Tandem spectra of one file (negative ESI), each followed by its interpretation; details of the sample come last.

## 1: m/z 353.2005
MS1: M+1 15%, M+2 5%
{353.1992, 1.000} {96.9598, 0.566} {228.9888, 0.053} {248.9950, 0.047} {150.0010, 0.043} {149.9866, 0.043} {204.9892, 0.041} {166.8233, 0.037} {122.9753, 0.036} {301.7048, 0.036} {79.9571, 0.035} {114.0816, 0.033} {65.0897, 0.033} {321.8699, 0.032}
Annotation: C16H33O6S-; most likely C14H30O4S as [M+CH3COO]-. No structure assigned. Class: Organic sulfuric acids and derivatives. This ion alone may not settle the call. (p = 0.90). Retention time: 657 s. CE 35.
Assigned peaks: m/z 353.1992 C16H33O6S- precursor; m/z 122.9753 C2H3O4S-; m/z 96.9598 HO4S-

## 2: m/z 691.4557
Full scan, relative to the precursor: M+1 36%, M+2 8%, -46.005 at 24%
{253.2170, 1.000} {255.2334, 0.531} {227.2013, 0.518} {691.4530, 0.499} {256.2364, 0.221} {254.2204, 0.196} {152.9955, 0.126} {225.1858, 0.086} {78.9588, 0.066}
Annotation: [M-H]- of PG 14:0_16:1, C36H69O10P (rule-based lipid annotation). Retention time: 658 s. CE 35.
Assigned peaks: m/z 691.4530 C36H68O10P- precursor; m/z 255.2334 C16H31O2-; m/z 253.2170 C16H29O2-; m/z 227.2013 C14H27O2-; m/z 225.1858 C14H25O2-; m/z 152.9955 C3H6O5P-; m/z 78.9588 O3P-

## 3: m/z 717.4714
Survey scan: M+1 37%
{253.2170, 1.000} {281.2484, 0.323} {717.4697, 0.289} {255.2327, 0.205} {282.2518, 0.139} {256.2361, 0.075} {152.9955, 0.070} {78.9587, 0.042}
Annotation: phosphatidylglycerol (or its isomer BMP); PG 16:1_16:1; C38H71O10P; [M-H]-. Retention time: 660 s. CE 35.
Assigned peaks: m/z 717.4697 C38H70O10P- precursor; m/z 281.2484 C18H33O2-; m/z 255.2327 C16H31O2-; m/z 253.2170 C16H29O2-; m/z 152.9955 C3H6O5P-; m/z 78.9587 O3P-

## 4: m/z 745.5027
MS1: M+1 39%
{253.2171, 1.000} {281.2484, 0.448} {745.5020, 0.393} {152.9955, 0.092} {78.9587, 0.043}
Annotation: Level 3: PG 16:1_18:1 | C40H75O10P | [M-H]-. Retention time: 660 s. CE 35.
Assigned peaks: m/z 745.5020 C40H74O10P- precursor; m/z 281.2484 C18H33O2-; m/z 253.2171 C16H29O2-; m/z 152.9955 C3H6O5P-; m/z 78.9587 O3P-

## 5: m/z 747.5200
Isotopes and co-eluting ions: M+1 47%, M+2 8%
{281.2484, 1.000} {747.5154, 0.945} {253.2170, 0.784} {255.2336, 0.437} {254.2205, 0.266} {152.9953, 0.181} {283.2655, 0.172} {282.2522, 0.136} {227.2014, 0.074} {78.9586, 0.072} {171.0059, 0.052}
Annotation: PG 34:1, C40H77O10P, [M-H]-; phosphatidylglycerol (or its isomer BMP) by its class-specific fragments. Retention time: 660 s. CE 35.
Assigned peaks: m/z 747.5154 C40H76O10P- precursor; m/z 281.2484 C18H33O2-; m/z 255.2336 C16H31O2-; m/z 253.2170 C16H29O2-; m/z 227.2014 C14H27O2-; m/z 171.0059 C3H8O6P-; m/z 152.9953 C3H6O5P-; m/z 78.9586 O3P-

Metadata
Organism or sample type: Vibrio cholerae
MS platform: Thermo Fusion Orbitrap
Method: rp neg
Material: bacterial cells
Strain: N16961 background
Sample: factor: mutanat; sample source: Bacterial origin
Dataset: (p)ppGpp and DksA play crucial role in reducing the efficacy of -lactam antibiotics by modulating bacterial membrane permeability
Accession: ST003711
